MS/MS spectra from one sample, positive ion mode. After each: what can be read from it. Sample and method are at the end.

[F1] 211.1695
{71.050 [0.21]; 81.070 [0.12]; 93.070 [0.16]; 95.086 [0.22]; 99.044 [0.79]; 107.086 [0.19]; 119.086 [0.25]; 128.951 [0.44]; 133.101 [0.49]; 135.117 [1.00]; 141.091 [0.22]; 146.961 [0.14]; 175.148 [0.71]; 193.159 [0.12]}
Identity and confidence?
Assigned ions: 175.148 C13H19+, 141.091 C8H13O2+, 135.117 C10H15+, 133.101 C10H13+, 99.044 C5H7O2+, 95.086 C7H11+. C13H23O2+; most likely C13H22O2 as [M+H]+. No structure assigned. Observed at 7.3 min.

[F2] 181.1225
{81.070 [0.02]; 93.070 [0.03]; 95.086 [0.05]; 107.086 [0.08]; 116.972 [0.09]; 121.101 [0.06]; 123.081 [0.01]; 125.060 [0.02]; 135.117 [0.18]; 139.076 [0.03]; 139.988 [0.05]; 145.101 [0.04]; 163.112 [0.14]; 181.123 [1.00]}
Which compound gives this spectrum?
[M+H]+ of Dihydroactinidiolide (C11H16O2); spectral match. CC1(C)CCCC2(C)OC(=O)C=C12. Observed at 8.1 min.

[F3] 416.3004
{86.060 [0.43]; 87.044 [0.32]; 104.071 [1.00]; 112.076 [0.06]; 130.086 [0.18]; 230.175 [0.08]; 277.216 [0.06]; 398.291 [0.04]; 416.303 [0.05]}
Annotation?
Assigned ions: 230.175 C12H24NO3+, 130.086 C6H12NO2+, 112.076 C6H10NO+, 104.071 C4H10NO2+, 87.044 C4H7O2+, 86.060 C4H8NO+. C22H42NO6+; most likely C22H41NO6 as [M+H]+. No structure assigned. Observed at 6.8 min.

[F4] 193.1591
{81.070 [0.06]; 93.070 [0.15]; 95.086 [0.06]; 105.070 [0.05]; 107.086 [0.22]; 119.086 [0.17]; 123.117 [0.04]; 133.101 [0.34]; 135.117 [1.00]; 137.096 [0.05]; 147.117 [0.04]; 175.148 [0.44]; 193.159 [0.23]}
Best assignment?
C13H21O+; most likely C13H20O as [M+H]+. No structure assigned. Observed at 7.3 min.
Possible structures for C13H20O [M+H]+ (probability): Ionone, CC(=O)C=CC1C(C)=CCCC1(C)C: 10% | 1-(3-methyl-6-prop-1-en-2-ylcyclohex-2-en-1-yl)propan-2-one, C=C(C)C1CCC(C)=CC1CC(C)=O: 5% | pseudoionone, CC(=O)C=CC=C(C)CCC=C(C)C: 4% | none of these: 81%

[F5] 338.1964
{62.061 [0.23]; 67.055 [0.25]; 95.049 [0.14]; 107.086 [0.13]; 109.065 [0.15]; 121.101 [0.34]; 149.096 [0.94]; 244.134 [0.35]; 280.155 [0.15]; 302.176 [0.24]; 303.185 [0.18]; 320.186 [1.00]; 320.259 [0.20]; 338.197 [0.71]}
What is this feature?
Ion formula C18H28NO5+; adduct and structure open. Observed at 7.2 min.

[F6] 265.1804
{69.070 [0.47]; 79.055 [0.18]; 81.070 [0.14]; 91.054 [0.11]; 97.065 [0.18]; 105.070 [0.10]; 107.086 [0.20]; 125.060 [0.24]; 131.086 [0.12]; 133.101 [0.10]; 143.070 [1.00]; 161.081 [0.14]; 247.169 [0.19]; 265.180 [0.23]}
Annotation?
Precursor ion composition C16H25O3+; no structure assigned. Observed at 6.8 min.

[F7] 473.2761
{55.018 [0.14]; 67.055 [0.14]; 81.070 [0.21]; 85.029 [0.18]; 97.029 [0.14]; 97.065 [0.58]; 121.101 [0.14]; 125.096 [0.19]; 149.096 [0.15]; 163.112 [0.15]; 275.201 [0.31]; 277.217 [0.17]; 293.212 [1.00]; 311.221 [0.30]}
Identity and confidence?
Main product ions: 293.212 C18H29O3+, 97.065 C6H9O+. Ion formula C24H41O9+; adduct and structure open. Observed at 7.5 min.

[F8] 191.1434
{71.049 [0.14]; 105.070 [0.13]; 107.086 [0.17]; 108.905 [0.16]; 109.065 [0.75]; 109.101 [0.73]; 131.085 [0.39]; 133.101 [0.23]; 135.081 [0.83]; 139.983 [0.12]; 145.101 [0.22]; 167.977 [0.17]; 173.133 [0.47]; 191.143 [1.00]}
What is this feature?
Ion formula C13H19O+; adduct and structure open. Observed at 6.9 min.

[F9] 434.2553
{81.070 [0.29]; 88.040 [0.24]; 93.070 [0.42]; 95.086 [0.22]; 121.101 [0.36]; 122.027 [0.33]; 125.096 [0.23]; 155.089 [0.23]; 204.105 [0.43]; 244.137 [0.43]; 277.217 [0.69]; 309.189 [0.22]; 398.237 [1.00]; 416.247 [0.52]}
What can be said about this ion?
Fragment formulas: 416.247 C21H38NO5S+, 398.237 C21H36NO4S+, 277.217 C18H29O2+, 204.105 C9H18NO2S+. C21H40NO6S+; most likely C21H39NO6S as [M+H]+. No structure assigned. Observed at 7.1 min.

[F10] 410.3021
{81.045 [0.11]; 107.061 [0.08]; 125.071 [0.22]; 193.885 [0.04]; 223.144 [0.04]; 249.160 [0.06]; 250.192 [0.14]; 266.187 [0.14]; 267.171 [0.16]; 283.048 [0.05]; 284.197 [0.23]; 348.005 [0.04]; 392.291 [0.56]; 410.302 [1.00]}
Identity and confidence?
Fragments: 392.291 C22H38N3O3+, 284.197 C14H26N3O3+, 125.071 C6H9N2O+. C22H40N3O4+; most likely C22H39N3O4 as [M+H]+. No structure assigned. Likely class: Fatty Acyls. Observed at 7.2 min.

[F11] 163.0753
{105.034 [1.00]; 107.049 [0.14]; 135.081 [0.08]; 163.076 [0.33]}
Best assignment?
Ion formula C10H11O2+; adduct and structure open. May be an in-source fragment. Observed at 7.9 min.

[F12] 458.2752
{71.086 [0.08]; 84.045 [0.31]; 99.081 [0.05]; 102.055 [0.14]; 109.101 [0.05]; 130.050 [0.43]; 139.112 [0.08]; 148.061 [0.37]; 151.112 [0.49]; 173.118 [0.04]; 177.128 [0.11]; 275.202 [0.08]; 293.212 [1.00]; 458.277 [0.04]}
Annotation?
Assigned ions: 293.212 C18H29O3+, 151.112 C10H15O+. C23H40NO8+; most likely C23H39NO8 as [M+H]+. No structure assigned. Likely class: Carboxylic acids and derivatives. Observed at 7.4 min.

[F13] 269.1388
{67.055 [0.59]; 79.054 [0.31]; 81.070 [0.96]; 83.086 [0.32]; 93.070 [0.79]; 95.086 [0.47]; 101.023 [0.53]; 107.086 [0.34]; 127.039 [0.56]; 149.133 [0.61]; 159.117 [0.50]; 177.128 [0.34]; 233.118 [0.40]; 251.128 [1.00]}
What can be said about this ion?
Fragment formulas: 251.128 C14H19O4+, 81.070 C6H9+. Ion formula C14H21O5+; adduct and structure open. Observed at 7.9 min.

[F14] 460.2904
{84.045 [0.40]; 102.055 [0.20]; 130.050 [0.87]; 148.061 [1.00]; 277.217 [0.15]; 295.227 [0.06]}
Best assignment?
Fragments: 295.227 C18H31O3+, 277.217 C18H29O2+, 148.061 C5H10NO4+, 130.050 C5H8NO3+, 102.055 C4H8NO2+, 84.045 C4H6NO+. C23H42NO8+; most likely C23H41NO8 as [M+H]+. No structure assigned. Likely class: Carboxylic acids and derivatives. Observed at 7.2 min.

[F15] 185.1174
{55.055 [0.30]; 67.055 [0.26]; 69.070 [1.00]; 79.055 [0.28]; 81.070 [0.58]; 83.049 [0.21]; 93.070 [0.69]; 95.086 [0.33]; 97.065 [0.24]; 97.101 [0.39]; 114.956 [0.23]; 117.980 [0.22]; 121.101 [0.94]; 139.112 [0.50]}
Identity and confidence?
Ion formula C10H17O3+; adduct and structure open. Observed at 6.8 min.

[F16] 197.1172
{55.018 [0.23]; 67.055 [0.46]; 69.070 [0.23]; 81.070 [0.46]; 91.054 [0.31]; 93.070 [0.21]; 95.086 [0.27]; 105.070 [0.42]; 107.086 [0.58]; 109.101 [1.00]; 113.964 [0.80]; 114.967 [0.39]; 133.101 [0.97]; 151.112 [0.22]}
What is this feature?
Ion formula C11H17O3+; adduct and structure open. Observed at 7.4 min.

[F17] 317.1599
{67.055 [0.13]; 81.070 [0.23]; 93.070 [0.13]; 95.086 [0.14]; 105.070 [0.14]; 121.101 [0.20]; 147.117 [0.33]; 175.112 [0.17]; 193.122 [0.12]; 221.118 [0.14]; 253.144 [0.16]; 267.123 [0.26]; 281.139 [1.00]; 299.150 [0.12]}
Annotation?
C15H25O7+; most likely C15H24O7 as [M+H]+. No structure assigned. Observed at 6.9 min.

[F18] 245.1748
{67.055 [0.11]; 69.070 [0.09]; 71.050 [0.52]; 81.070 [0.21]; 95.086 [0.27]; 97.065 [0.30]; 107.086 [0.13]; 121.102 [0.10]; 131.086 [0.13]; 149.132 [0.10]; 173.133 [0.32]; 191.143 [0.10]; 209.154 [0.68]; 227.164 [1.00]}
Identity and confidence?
Fragment formulas: 227.164 C13H23O3+, 209.154 C13H21O2+, 173.133 C13H17+, 97.065 C6H9O+, 95.086 C7H11+, 71.050 C4H7O+. C13H25O4+; most likely C13H24O4 as [M+H]+. No structure assigned. Observed at 7.0 min.

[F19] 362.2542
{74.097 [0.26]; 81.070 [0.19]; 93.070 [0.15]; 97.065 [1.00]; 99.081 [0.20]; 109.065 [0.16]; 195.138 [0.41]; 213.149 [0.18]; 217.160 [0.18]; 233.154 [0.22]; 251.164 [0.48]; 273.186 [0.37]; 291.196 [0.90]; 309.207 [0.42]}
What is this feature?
Ion formula C18H36NO6+; adduct and structure open. Observed at 6.7 min.

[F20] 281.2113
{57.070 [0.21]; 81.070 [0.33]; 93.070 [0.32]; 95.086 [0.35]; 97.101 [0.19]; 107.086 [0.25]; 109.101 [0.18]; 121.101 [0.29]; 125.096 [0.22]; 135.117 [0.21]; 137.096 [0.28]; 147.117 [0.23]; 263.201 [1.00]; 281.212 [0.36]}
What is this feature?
Main product ions: 263.201 C17H27O2+, 137.096 C9H13O+, 107.086 C8H11+, 95.086 C7H11+, 93.070 C7H9+, 81.070 C6H9+. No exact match. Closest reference: FA 18:2;O3 ([M+H-2H2O]+ 293.2111), shifted by -12.0000 (-C). (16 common, 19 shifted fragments) Ion formula C17H29O3+. Treat the relationship as a lead only. Observed at 7.5 min.

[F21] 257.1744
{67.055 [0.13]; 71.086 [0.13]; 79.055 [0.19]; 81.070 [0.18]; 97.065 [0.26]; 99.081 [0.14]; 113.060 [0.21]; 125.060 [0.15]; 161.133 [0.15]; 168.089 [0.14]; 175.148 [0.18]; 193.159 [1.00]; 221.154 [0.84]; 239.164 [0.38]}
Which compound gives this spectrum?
C14H25O4+; most likely C14H24O4 as [M+H]+. No structure assigned. Observed at 6.7 min.

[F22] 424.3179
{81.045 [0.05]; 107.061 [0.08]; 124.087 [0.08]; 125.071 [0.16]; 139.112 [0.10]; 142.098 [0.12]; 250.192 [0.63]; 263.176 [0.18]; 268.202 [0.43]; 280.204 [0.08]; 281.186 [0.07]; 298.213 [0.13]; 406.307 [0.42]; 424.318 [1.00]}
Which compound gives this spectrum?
Assigned ions: 406.307 C23H40N3O3+, 298.213 C15H28N3O3+, 268.202 C14H26N3O2+, 263.176 C15H23N2O2+, 250.192 C14H24N3O+, 125.071 C6H9N2O+. Ion formula probably C23H42N3O4+. Observed at 7.2 min.

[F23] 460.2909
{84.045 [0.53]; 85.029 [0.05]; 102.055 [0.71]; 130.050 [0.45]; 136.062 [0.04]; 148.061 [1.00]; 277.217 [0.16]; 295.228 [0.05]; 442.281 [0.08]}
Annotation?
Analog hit: 3-hydroxyhexadecanoyl glutamic acid | CCCCCCCCCCCCCC(O)CC(=O)NC(CCC(=O)O)C(=O)O | [M+H]+ | delta +58.0055 | +C2H2O2. (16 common, 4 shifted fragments) Formula C23H41NO8, [M+H]+. Treat the relationship as a lead only. Observed at 6.6 min.

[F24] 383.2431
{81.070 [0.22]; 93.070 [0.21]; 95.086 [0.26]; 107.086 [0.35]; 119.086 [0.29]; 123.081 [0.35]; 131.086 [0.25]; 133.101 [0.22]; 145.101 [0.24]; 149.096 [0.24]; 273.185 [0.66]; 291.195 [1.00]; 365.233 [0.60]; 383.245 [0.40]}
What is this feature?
Assigned ions: 365.233 C21H33O5+, 291.195 C18H27O3+, 273.185 C18H25O2+, 123.081 C8H11O+, 119.086 C9H11+, 107.086 C8H11+. Ion formula probably C21H35O6+. Observed at 6.8 min.

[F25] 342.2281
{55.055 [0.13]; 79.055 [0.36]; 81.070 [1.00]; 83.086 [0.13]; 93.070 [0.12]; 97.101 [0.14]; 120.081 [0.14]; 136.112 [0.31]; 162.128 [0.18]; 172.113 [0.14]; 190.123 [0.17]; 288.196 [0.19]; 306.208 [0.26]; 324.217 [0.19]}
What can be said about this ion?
Ion formula probably C18H32NO5+. Observed at 8.0 min.

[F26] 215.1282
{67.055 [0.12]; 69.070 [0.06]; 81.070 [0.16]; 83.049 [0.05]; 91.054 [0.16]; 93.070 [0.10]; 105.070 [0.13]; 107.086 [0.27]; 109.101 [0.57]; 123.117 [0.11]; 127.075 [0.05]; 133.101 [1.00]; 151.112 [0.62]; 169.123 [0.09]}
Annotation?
Fragments: 151.112 C10H15O+, 133.101 C10H13+. C11H19O4+; most likely C11H18O4 as [M+H]+. No structure assigned. Observed at 7.4 min.

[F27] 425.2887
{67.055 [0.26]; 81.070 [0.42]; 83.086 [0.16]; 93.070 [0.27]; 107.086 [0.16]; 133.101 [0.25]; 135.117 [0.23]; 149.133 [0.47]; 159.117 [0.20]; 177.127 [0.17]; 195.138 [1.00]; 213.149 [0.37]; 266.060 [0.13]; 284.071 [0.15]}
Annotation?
Ion formula C24H41O6+; adduct and structure open. Observed at 8.2 min.

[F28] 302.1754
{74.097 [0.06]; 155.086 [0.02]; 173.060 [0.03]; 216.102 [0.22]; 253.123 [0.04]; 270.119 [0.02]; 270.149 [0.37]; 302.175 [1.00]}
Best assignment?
Formula C18H23NO3, ion [M+H]+. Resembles Spirotetramat BYI08330-enol (C1CC(OC)CCC12NC(=O)C(c1cc(C)ccc1C)=C2O) but not peak for peak; possibly an isomer. Observed at 7.5 min.

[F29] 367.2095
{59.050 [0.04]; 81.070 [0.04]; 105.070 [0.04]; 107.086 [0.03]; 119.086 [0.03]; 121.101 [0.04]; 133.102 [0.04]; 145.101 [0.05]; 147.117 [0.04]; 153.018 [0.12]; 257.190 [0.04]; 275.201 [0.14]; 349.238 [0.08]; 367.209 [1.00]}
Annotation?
Main product ions: 275.201 C18H27O2+, 153.018 C7H5O4+, 147.117 C11H15+, 145.101 C11H13+, 81.070 C6H9+, 59.050 C3H7O+. C18H32NaO6+; most likely C18H32O6 as [M+Na]+. No structure assigned. Observed at 6.8 min.
Possible structures for C18H32O6 [M+Na]+ (probability): FA 18:2+4O, CCC(O)C1CC(O)C(C=CC(O)CCCCCCCC(=O)O)O1: 4% | delta14-9-PhytoF, CCC(O)C=CC(O)C1CC(O)C(CCCCCCCC(=O)O)O1: 4% | delta10-13-PhytoF, CCC1OC(C(O)C=CC(O)CCCCCCCC(=O)O)CC1O: 3% | none of these: 89%

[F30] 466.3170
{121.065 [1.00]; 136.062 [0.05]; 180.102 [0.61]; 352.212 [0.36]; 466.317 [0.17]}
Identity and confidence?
Ion formula probably C26H44NO6+. Observed at 7.1 min.

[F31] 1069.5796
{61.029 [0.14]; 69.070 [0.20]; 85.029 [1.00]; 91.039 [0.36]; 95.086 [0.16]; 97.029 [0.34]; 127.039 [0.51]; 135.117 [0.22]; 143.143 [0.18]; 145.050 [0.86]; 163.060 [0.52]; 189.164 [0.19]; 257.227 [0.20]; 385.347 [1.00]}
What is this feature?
Fragments: 385.347 C27H45O+, 163.060 C6H11O5+, 145.050 C6H9O4+, 85.029 C4H5O2+. Ion formula C51H89O23+; adduct and structure open. Likely class: Steroids and steroid derivatives. Observed at 7.6 min.

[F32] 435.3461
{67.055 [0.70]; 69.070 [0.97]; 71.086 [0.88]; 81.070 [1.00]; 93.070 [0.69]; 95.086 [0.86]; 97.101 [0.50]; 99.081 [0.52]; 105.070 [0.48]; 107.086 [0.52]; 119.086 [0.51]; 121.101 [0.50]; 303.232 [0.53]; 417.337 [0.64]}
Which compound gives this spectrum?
Ion formula C27H47O4+; adduct and structure open. Observed at 8.2 min.

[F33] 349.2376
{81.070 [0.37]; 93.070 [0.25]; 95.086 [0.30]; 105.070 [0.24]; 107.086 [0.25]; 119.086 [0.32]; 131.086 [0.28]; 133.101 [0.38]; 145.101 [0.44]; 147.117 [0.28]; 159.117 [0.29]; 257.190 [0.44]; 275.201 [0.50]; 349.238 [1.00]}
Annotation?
Assigned ions: 275.201 C18H27O2+, 257.190 C18H25O+. Ion formula C21H33O4+; adduct and structure open. Observed at 7.3 min.

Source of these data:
Acquired on: Q Exactive
Method: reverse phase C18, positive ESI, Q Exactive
Material: Tomato
Extract: methanol-water 1:1
Study: Burger ingredients common human diet
